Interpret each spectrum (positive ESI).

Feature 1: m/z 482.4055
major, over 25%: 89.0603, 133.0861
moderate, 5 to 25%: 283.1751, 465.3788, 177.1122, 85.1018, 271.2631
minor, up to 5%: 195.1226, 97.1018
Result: Fragments: 465.3788 C25H53O7+, 283.1751 C12H27O7+, 85.1018 C6H13+. Ion C25H56NO7+, likely [M+NH4]+ of C25H52O7; structure open. Likely class: Organooxygen compounds. Elutes at 667 s.
Possible structures for C25H52O7 [M+NH4]+ (probability): CCCCCCCCCCCCCOCCOCCOCCOCCOCCOCCO: 30% | CC(C)CCCCCCCCCCOCCOCCOCCOCCOCCOCCO: 9% | none of these: 61%

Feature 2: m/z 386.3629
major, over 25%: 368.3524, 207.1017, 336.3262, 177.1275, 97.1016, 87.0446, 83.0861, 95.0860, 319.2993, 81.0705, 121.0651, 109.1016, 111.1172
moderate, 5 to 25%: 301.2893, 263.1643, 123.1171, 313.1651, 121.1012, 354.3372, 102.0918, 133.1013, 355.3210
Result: Ion C23H48NO3+, likely [M+H]+ of C23H47NO3; structure open. Likely class: Fatty Acyls. Elutes at 661 s.

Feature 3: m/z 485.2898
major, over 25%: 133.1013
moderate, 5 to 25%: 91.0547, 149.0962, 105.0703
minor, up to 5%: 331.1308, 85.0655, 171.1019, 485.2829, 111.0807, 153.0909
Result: Level 3: C29H40O6 | [M+H]+ | CCCc1ccc(C2OC(C(O)CO)C3OC(c4ccc(CCC)cc4)OC(CCC)C3O2)cc1 or isomer. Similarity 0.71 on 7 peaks. Elutes at 653 s.

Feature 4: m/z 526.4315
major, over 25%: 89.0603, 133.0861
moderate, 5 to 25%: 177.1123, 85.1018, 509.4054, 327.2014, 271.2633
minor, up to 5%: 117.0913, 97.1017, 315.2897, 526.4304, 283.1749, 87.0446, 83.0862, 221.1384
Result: Fragments: 509.4054 C27H57O8+, 327.2014 C14H31O8+, 85.1018 C6H13+. Ion C27H60NO8+, likely [M+NH4]+ of C27H56O8; structure open. Likely class: Organooxygen compounds. Elutes at 667 s.
Possible structures for C27H56O8 [M+NH4]+ (probability): CCCCCCCCCCCCCOCCOCCOCCOCCOCCOCCOCCO: 19% | CCCCCCCCCCCC(C)OCCOCCOCCOCCOCCOCCOCCO (in silico): 10% | none of these: 71%

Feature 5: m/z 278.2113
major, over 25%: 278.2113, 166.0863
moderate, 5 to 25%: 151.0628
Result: Neutral formula C17H27NO2 ([M+H]+); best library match 2-Ethylhexyl 4-(dimethylamino)benzoate, SMILES CCCCC(CC)COC(=O)c1ccc(N(C)C)cc1. Ambiguous: Terbucarb (CNC(=O)Oc1c(C(C)(C)C)cc(C)cc1C(C)(C)C) fits too. (Benzene and substituted derivatives). Elutes at 668 s.

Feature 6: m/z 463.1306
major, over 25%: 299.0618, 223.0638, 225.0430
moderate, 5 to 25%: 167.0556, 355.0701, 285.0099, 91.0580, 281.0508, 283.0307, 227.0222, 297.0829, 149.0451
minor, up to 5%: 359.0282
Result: Peaks explained: 355.0701 C19H10F3N2O2+, 297.0829 C20H10FN2+, 91.0580 C4H11S+. Level 2: C23H25F3N2O5S | [M+H-2H2O]+ | CC1CN(c2ccc(OC(F)(F)F)cc2)CC(C)N1S(=O)(=O)c1cccc2c1CC(C(=O)O)C2. Elutes at 655 s.

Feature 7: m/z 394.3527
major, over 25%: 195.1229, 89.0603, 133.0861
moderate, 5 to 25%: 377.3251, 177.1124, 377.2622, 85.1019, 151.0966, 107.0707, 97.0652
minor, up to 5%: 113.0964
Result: Ion C21H48NO5+, likely [M+NH4]+ of C21H44O5; structure open. Likely class: Organooxygen compounds. Elutes at 665 s.
Possible structures for C21H44O5 [M+NH4]+ (probability): 2-[2-[2-(2-tridecoxyethoxy)ethoxy]ethoxy]ethanol, CCCCCCCCCCCCCOCCOCCOCCOCCO: 13% | 2-[2-[2-(2-tridecan-7-yloxyethoxy)ethoxy]ethoxy]ethanol, CCCCCCC(CCCCCC)OCCOCCOCCOCCO: 6% | CCCCCCCCCCCC(C)OCCOCCOCCOCCO (in silico): 4% | none of these: 77%

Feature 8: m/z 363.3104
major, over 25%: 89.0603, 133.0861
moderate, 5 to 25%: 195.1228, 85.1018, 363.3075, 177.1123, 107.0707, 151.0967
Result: Ion formula C20H43O5+; adduct and structure open. Elutes at 654 s.

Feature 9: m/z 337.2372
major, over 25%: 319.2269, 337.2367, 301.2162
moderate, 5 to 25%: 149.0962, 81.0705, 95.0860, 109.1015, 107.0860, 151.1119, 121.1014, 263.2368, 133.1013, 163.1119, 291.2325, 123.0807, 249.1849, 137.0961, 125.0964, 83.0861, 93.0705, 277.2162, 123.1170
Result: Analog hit: FA 18:2;O3 | [M+H-2H2O]+ | delta +44.0262 | +C2H4O. Ion formula C20H33O4+. Treat the relationship as a lead only. Elutes at 666 s.

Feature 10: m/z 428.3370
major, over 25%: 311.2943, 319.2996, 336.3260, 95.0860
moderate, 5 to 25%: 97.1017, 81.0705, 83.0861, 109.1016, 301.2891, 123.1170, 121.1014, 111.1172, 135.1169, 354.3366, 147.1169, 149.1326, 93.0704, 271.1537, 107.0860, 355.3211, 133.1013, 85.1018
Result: Ion formula C24H46NO5+; adduct and structure open. Elutes at 654 s.

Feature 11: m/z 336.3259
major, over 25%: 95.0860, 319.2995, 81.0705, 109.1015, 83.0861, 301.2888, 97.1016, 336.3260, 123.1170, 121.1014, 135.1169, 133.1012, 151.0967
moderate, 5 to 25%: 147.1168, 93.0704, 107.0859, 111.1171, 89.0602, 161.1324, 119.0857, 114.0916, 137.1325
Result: Peaks explained: 319.2995 C22H39O+, 95.0860 C7H11+. Ion formula C22H42NO+; adduct and structure open. Possibly an in-source product of scan 10. Elutes at 653 s.

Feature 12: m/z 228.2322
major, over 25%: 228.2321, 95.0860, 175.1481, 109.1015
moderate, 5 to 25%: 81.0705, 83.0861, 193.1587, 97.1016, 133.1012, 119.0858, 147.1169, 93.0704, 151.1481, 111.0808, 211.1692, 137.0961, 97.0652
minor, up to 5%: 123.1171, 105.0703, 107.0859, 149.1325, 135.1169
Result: Ion formula C14H30NO+; adduct and structure open. Elutes at 657 s.

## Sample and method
Organism or sample type: Pseudo-nitzschia australis
Mass spectrometer: Q Exactive
Study design: Non-targeted metabolomics of cell extracts from several Pseudo-nitzschia diatom species, compared with standards of domoic acid related compounds. The design compares species, with one extract per species.
Method: Q Exactive, positive mode, top5 DDA
Extract: 20% methanol
Material: cell extract
Dataset: Pseudonitzschia Cell Extracts 191228
Accession: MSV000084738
